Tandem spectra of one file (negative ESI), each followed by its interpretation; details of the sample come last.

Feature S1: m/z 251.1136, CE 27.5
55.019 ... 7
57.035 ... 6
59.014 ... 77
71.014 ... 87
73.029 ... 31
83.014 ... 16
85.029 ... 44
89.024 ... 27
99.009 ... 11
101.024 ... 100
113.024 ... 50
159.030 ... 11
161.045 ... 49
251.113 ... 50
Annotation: Composition C10H19O7-; not identified further.
Assigned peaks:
m/z 251.113 C10H19O7- (precursor)
m/z 161.045 C6H9O5-
m/z 113.024 C5H5O3-
m/z 101.024 C4H5O3-
m/z 99.009 C4H3O3-
m/z 89.024 C3H5O3-
m/z 85.029 C4H5O2-
m/z 83.014 C4H3O2-
m/z 73.029 C3H5O2-
m/z 71.014 C3H3O2-
m/z 59.014 C2H3O2-
m/z 57.035 C3H5O-
m/z 55.019 C3H3O-

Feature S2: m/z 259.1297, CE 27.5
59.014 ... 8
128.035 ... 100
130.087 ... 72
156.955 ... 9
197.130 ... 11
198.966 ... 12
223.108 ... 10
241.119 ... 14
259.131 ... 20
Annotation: Composition C11H19N2O5-; not identified further.
Assigned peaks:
m/z 259.131 C11H19N2O5- (precursor)
m/z 241.119 C11H17N2O4-
m/z 223.108 C11H15N2O3-
m/z 197.130 C10H17N2O2-
m/z 130.087 C6H12NO2-
m/z 128.035 C5H6NO3-
m/z 59.014 C2H3O2-

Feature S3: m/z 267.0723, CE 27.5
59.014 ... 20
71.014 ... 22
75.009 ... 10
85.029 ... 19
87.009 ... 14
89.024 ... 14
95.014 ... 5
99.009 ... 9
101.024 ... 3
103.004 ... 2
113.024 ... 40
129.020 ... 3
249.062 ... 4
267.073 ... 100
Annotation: C9H15O9-; most likely C9H16O9 as [M-H]-. No structure assigned.
Assigned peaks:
m/z 267.073 C9H15O9- (precursor)
m/z 249.062 C9H13O8-
m/z 129.020 C5H5O4-
m/z 113.024 C5H5O3-
m/z 103.004 C3H3O4-
m/z 101.024 C4H5O3-
m/z 99.009 C4H3O3-
m/z 95.014 C5H3O2-
m/z 89.024 C3H5O3-
m/z 87.009 C3H3O3-
m/z 85.029 C4H5O2-
m/z 75.009 C2H3O3-
m/z 71.014 C3H3O2-
m/z 59.014 C2H3O2-
Chance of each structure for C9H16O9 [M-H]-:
0.06 O=C(O)C1OC(OCC(O)CO)C(O)C(O)C1O (in silico)
0.05 O=C(O)C1OC(C(O)C(O)CO)C(O)C(O)C1O
0.04 O=C(O)C1OC(OC(CO)CO)C(O)C(O)C1O (in silico)
0.85 not listed

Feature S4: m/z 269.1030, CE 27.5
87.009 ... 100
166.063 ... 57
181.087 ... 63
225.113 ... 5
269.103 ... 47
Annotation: Composition C13H17O6-; not identified further.
Assigned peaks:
m/z 269.103 C13H17O6- (precursor)
m/z 225.113 C12H17O4-
m/z 181.087 C10H13O3-
m/z 166.063 C9H10O3-•
m/z 87.009 C3H3O3-

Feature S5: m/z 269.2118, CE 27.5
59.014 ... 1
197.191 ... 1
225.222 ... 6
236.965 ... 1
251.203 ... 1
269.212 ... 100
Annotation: C16H29O3-; most likely C16H30O3 as [M-H]-. No structure assigned.
Assigned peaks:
m/z 269.212 C16H29O3- (precursor)
m/z 251.203 C16H27O2-
m/z 225.222 C15H29O-
m/z 197.191 C13H25O-
m/z 59.014 C2H3O2-
Chance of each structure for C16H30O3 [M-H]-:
0.26 16-oxohexadecanoic acid, O=CCCCCCCCCCCCCCCC(=O)O
0.05 15-oxo-hexadecanoic acid, CC(=O)CCCCCCCCCCCCCC(=O)O
0.69 not listed

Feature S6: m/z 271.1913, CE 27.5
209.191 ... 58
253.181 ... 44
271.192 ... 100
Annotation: C15H27O4-; most likely C15H28O4 as [M-H]-. No structure assigned.
Assigned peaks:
m/z 271.192 C15H27O4- (precursor)
m/z 253.181 C15H25O3-
m/z 209.191 C14H25O-
Chance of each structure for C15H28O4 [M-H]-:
0.46 Pentadecanedioic acid, O=C(O)CCCCCCCCCCCCCC(=O)O
0.04 2,6,10-trimethyldodecanedioic acid, CC(CCCC(C)CC(=O)O)CCCC(C)C(=O)O
0.50 not listed

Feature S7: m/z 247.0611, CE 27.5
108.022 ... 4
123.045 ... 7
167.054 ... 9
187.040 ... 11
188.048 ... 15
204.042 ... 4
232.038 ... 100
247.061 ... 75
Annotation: Composition C13H11O5-; not identified further.
Assigned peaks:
m/z 247.061 C13H11O5- (precursor)
m/z 232.038 C12H8O5-•
m/z 188.048 C11H8O3-•
m/z 187.040 C11H7O3-
m/z 123.045 C7H7O2-

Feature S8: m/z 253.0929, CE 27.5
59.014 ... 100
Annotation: C9H17O8-; most likely C9H18O8 as [M-H]-. No structure assigned.
Assigned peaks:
m/z 59.014 C2H3O2-

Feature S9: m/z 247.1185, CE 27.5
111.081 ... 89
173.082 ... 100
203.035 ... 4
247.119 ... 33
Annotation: Composition C11H19O6-; not identified further. Class: Hydroxy acids and derivatives.
Assigned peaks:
m/z 247.119 C11H19O6- (precursor)
m/z 173.082 C8H13O4-
m/z 111.081 C7H11O-

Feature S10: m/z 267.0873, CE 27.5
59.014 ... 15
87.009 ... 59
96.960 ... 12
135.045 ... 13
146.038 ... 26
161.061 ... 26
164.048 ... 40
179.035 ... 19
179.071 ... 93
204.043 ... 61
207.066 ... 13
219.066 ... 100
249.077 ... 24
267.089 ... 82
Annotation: Not annotated.

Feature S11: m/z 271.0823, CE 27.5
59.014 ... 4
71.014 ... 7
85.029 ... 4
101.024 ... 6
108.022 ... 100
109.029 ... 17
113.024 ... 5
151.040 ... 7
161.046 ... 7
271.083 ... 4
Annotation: Arbutin, C12H16O7, [M-H]-, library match (level 2). SMILES c1cc(OC2OC(CO)C(O)C(O)C2O)ccc1O A positional isomer or stereoisomer could give the same spectrum.
Assigned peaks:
m/z 271.083 C12H15O7- (precursor)
m/z 161.046 C6H9O5-
m/z 151.040 C8H7O3-
m/z 113.024 C5H5O3-
m/z 109.029 C6H5O2-
m/z 108.022 C6H4O2-•
m/z 101.024 C4H5O3-
m/z 85.029 C4H5O2-
m/z 71.014 C3H3O2-
m/z 59.014 C2H3O2-

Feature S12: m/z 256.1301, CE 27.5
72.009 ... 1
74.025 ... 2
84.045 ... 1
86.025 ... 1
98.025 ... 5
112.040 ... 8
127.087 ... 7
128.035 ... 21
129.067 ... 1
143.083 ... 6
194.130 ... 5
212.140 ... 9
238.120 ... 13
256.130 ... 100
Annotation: C11H18N3O4-; most likely C11H19N3O4 as [M-H]-. No structure assigned.
Assigned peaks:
m/z 256.130 C11H18N3O4- (precursor)
m/z 238.120 C11H16N3O3-
m/z 212.140 C10H18N3O2-
m/z 194.130 C10H16N3O-
m/z 143.083 C6H11N2O2-
m/z 129.067 C5H9N2O2-
m/z 128.035 C5H6NO3-
m/z 127.087 C6H11N2O-
m/z 112.040 C5H6NO2-
m/z 98.025 C4H4NO2-
m/z 86.025 C3H4NO2-
m/z 84.045 C4H6NO-
m/z 74.025 C2H4NO2-
m/z 72.009 C2H2NO2-
Chance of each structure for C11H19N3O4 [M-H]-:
0.17 NC(CCC(=O)NC(=O)C1CCCCN1)C(=O)O (in silico)
0.05 NC(CCC(=O)NC1CCCCNC1=O)C(=O)O (in silico)
0.78 not listed

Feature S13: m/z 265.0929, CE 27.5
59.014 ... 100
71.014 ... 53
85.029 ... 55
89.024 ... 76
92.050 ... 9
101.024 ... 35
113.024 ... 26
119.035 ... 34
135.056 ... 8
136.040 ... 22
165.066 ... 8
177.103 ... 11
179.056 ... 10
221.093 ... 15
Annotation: C10H17O8-; most likely C10H18O8 as [M-H]-. No structure assigned.
Assigned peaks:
m/z 179.056 C6H11O6-
m/z 119.035 C4H7O4-
m/z 113.024 C5H5O3-
m/z 101.024 C4H5O3-
m/z 89.024 C3H5O3-
m/z 85.029 C4H5O2-
m/z 71.014 C3H3O2-
m/z 59.014 C2H3O2-
Chance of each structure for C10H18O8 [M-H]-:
0.23 CC(C)(OC1OC(CO)C(O)C(O)C1O)C(=O)O
0.77 not listed

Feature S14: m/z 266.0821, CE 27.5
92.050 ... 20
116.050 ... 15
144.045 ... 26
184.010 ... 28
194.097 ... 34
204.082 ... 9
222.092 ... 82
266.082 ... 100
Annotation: C16H12NO3-; most likely C16H13NO3 as [M-H]-. No structure assigned.
Assigned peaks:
m/z 266.082 C16H12NO3- (precursor)
m/z 222.092 C15H12NO-
m/z 204.082 C15H10N-
m/z 194.097 C14H12N-
m/z 144.045 C9H6NO-
m/z 116.050 C8H6N-
m/z 92.050 C6H6N-
Chance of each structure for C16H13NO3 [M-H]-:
0.44 2-[[(E)-3-phenylprop-2-enoyl]amino]benzoic acid, O=C(C=Cc1ccccc1)Nc1ccccc1C(=O)O
0.56 not listed

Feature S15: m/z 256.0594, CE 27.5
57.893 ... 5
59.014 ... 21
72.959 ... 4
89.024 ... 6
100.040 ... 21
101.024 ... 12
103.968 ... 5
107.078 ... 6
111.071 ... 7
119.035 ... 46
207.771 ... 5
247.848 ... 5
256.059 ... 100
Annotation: Composition C8H15ClNO6-; not identified further.
Assigned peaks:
m/z 256.059 C8H15ClNO6- (precursor)
m/z 119.035 C4H7O4-
m/z 101.024 C4H5O3-
m/z 100.040 C4H6NO2-
m/z 89.024 C3H5O3-
m/z 59.014 C2H3O2-

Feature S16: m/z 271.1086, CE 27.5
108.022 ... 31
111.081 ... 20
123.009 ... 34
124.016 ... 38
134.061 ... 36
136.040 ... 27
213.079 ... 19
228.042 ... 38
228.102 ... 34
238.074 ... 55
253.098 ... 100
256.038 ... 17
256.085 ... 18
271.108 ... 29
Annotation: C15H15N2O3-; most likely C15H16N2O3 as [M-H]-. No structure assigned.
Assigned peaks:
m/z 271.108 C15H15N2O3- (precursor)
m/z 256.085 C14H12N2O3-•
m/z 253.098 C15H13N2O2-
m/z 238.074 C14H10N2O2-•
m/z 213.079 C13H11NO2-•
m/z 136.040 C7H6NO2-
m/z 134.061 C8H8NO-
m/z 124.016 C6H4O3-•
m/z 111.081 C7H11O-
m/z 108.022 C6H4O2-•

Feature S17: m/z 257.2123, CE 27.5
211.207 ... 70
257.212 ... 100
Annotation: Composition C15H29O3-; not identified further.
Assigned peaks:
m/z 257.212 C15H29O3- (precursor)
m/z 211.207 C14H27O-

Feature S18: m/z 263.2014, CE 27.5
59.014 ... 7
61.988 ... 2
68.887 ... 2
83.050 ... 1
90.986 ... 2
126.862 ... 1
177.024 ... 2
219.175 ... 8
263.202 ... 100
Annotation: Composition C17H27O2-; not identified further.
Assigned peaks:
m/z 263.202 C17H27O2- (precursor)
m/z 219.175 C15H23O-
m/z 83.050 C5H7O-
m/z 59.014 C2H3O2-

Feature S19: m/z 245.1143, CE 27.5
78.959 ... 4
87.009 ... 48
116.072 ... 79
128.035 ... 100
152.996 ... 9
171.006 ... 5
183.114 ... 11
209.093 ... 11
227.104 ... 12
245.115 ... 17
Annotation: Composition C10H17N2O5-; not identified further.
Assigned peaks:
m/z 245.115 C10H17N2O5- (precursor)
m/z 227.104 C10H15N2O4-
m/z 209.093 C10H13N2O3-
m/z 183.114 C9H15N2O2-
m/z 128.035 C5H6NO3-
m/z 116.072 C5H10NO2-
m/z 87.009 C3H3O3-

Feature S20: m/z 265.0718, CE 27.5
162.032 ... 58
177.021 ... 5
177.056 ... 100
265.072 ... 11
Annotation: C13H13O6-; most likely C13H14O6 as [M-H]-. No structure assigned.
Assigned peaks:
m/z 265.072 C13H13O6- (precursor)
m/z 177.056 C10H9O3-
m/z 162.032 C9H6O3-•

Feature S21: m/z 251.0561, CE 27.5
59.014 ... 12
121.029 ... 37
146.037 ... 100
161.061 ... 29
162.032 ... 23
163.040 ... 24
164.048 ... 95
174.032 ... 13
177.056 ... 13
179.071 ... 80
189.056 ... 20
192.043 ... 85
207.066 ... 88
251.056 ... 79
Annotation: C12H11O6-; most likely C12H12O6 as [M-H]-. No structure assigned.
Assigned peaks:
m/z 251.056 C12H11O6- (precursor)
m/z 207.066 C11H11O4-
m/z 192.043 C10H8O4-•
m/z 189.056 C11H9O3-
m/z 179.071 C10H11O3-
m/z 177.056 C10H9O3-
m/z 174.032 C10H6O3-•
m/z 164.048 C9H8O3-•
m/z 163.040 C9H7O3-
m/z 162.032 C9H6O3-•
m/z 161.061 C10H9O2-
m/z 146.037 C9H6O2-•
m/z 121.029 C7H5O2-
m/z 59.014 C2H3O2-
Chance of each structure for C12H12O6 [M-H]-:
0.06 3-(2,6-diformyl-3-hydroxy-4-methoxyphenyl)propanoic acid, COc1cc(C=O)c(CCC(=O)O)c(C=O)c1O
0.04 Leptosphaerin K, COc1cc(O)c2c(c1C)C(C)(C(=O)O)OC2=O
0.90 not listed

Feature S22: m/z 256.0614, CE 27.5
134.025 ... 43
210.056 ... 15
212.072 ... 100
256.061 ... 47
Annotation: Composition C14H10NO4-; not identified further.
Assigned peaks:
m/z 256.061 C14H10NO4- (precursor)
m/z 212.072 C13H10NO2-
m/z 210.056 C13H8NO2-
m/z 134.025 C7H4NO2-

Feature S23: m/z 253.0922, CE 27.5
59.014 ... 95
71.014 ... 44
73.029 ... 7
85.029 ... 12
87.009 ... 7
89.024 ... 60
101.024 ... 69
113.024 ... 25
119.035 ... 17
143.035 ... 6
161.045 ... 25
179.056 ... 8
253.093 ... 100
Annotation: Composition C9H17O8-; not identified further.
Assigned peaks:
m/z 253.093 C9H17O8- (precursor)
m/z 179.056 C6H11O6-
m/z 161.045 C6H9O5-
m/z 143.035 C6H7O4-
m/z 119.035 C4H7O4-
m/z 113.024 C5H5O3-
m/z 101.024 C4H5O3-
m/z 89.024 C3H5O3-
m/z 87.009 C3H3O3-
m/z 85.029 C4H5O2-
m/z 73.029 C3H5O2-
m/z 71.014 C3H3O2-
m/z 59.014 C2H3O2-

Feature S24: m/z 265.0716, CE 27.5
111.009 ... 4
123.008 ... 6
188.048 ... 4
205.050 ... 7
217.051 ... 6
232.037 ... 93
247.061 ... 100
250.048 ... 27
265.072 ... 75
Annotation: C13H13O6-; most likely C13H14O6 as [M-H]-. No structure assigned.
Assigned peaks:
m/z 265.072 C13H13O6- (precursor)
m/z 250.048 C12H10O6-•
m/z 247.061 C13H11O5-
m/z 232.037 C12H8O5-•
m/z 217.051 C12H9O4-
m/z 205.050 C11H9O4-
m/z 111.009 C5H3O3-
Chance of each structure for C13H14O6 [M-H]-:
0.35 COc1cc(C(=O)C2COC(=O)C2CO)ccc1O
0.17 COc1cc(C2(O)OCC3C(=O)OCC32)ccc1O
0.48 not listed

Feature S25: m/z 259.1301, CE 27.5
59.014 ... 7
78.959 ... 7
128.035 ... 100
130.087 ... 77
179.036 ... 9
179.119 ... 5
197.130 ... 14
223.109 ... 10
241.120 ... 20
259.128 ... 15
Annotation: Composition C11H19N2O5-; not identified further.
Assigned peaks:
m/z 259.128 C11H19N2O5- (precursor)
m/z 241.120 C11H17N2O4-
m/z 223.109 C11H15N2O3-
m/z 197.130 C10H17N2O2-
m/z 179.119 C10H15N2O-
m/z 130.087 C6H12NO2-
m/z 128.035 C5H6NO3-
m/z 59.014 C2H3O2-

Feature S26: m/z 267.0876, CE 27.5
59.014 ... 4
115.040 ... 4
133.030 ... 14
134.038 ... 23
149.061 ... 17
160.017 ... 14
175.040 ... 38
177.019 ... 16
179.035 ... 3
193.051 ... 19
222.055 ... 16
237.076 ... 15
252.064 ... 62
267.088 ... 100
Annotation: Composition C13H15O6-; not identified further. Class: Cinnamic acids and derivatives.
Assigned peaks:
m/z 267.088 C13H15O6- (precursor)
m/z 252.064 C12H12O6-•
m/z 237.076 C12H13O5-
m/z 193.051 C10H9O4-
m/z 179.035 C9H7O4-
m/z 177.019 C9H5O4-
m/z 175.040 C10H7O3-
m/z 149.061 C9H9O2-
m/z 134.038 C8H6O2-•
m/z 133.030 C8H5O2-
m/z 115.040 C5H7O3-
m/z 59.014 C2H3O2-

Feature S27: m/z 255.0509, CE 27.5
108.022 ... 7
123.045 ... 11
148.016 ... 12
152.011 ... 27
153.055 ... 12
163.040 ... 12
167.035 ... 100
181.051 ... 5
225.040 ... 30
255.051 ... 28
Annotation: C11H11O7-; most likely C11H12O7 as [M-H]-. No structure assigned.
Assigned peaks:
m/z 255.051 C11H11O7- (precursor)
m/z 225.040 C10H9O6-
m/z 181.051 C9H9O4-
m/z 167.035 C8H7O4-
m/z 163.040 C9H7O3-
m/z 153.055 C8H9O3-
m/z 152.011 C7H4O4-•
m/z 123.045 C7H7O2-

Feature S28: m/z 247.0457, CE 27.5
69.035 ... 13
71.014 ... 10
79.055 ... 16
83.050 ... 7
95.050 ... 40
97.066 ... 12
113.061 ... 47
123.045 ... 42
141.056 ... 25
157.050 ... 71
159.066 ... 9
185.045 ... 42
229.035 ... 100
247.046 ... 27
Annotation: C9H11O8-; most likely C9H12O8 as [M-H]-. No structure assigned.
Assigned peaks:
m/z 247.046 C9H11O8- (precursor)
m/z 229.035 C9H9O7-
m/z 185.045 C8H9O5-
m/z 159.066 C7H11O4-
m/z 157.050 C7H9O4-
m/z 141.056 C7H9O3-
m/z 123.045 C7H7O2-
m/z 113.061 C6H9O2-
m/z 97.066 C6H9O-
m/z 95.050 C6H7O-
m/z 83.050 C5H7O-
m/z 79.055 C6H7-
m/z 71.014 C3H3O2-
m/z 69.035 C4H5O-
Chance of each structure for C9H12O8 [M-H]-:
0.09 pentane-1,2,3,5-tetracarboxylic acid, O=C(O)CCC(C(=O)O)C(CC(=O)O)C(=O)O
0.07 pentane-1,1,2,5-tetracarboxylic acid, O=C(O)CCCC(C(=O)O)C(C(=O)O)C(=O)O
0.07 pentane-1,1,5,5-tetracarboxylic acid, O=C(O)C(CCCC(C(=O)O)C(=O)O)C(=O)O
0.06 pentane-1,2,3,4-tetracarboxylic acid, CC(C(=O)O)C(C(=O)O)C(CC(=O)O)C(=O)O
0.05 3,3-bis(carboxymethyl)pentanedioic acid, O=C(O)CC(CC(=O)O)(CC(=O)O)CC(=O)O
0.66 not listed

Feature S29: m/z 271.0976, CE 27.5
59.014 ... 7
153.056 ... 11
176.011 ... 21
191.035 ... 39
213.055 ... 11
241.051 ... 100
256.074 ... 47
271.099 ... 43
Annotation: C16H15O4-; most likely C16H16O4 as [M-H]-. No structure assigned.
Assigned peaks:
m/z 271.099 C16H15O4- (precursor)
m/z 256.074 C15H12O4-•
m/z 241.051 C14H9O4-
m/z 213.055 C13H9O3-
m/z 191.035 C10H7O4-
m/z 153.056 C8H9O3-
m/z 59.014 C2H3O2-

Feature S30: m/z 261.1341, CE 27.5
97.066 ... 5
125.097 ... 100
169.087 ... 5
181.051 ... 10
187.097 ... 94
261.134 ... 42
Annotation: Composition C12H21O6-; not identified further.
Assigned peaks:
m/z 261.134 C12H21O6- (precursor)
m/z 187.097 C9H15O4-
m/z 181.051 C9H9O4-
m/z 169.087 C9H13O3-
m/z 125.097 C8H13O-
m/z 97.066 C6H9O-

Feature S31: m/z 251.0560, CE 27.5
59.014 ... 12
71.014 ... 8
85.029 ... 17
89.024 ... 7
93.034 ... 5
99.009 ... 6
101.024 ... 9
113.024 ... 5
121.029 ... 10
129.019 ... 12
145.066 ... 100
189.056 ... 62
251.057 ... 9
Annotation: C12H11O6-; most likely C12H12O6 as [M-H]-. No structure assigned.
Assigned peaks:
m/z 251.057 C12H11O6- (precursor)
m/z 189.056 C11H9O3-
m/z 145.066 C10H9O-
m/z 129.019 C5H5O4-
m/z 121.029 C7H5O2-
m/z 113.024 C5H5O3-
m/z 101.024 C4H5O3-
m/z 99.009 C4H3O3-
m/z 93.034 C6H5O-
m/z 89.024 C3H5O3-
m/z 85.029 C4H5O2-
m/z 71.014 C3H3O2-
m/z 59.014 C2H3O2-

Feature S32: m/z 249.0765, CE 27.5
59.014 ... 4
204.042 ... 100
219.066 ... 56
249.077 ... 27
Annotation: C13H13O5-; most likely C13H14O5 as [M-H]-. No structure assigned.
Assigned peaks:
m/z 249.077 C13H13O5- (precursor)
m/z 219.066 C12H11O4-
m/z 204.042 C11H8O4-•
m/z 59.014 C2H3O2-

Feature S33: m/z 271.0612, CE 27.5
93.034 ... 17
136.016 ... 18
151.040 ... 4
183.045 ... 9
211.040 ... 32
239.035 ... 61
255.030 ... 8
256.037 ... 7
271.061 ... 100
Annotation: Composition C15H11O5-; not identified further.
Assigned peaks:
m/z 271.061 C15H11O5- (precursor)
m/z 256.037 C14H8O5-•
m/z 211.040 C13H7O3-
m/z 183.045 C12H7O2-
m/z 151.040 C8H7O3-
m/z 136.016 C7H4O3-•
m/z 93.034 C6H5O-

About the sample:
Species named by the depositors: Oryza sativa
Instrument: Q Exactive
Project: Reference metabolome of Oryza sativa, several tissues, redundant spectra removed
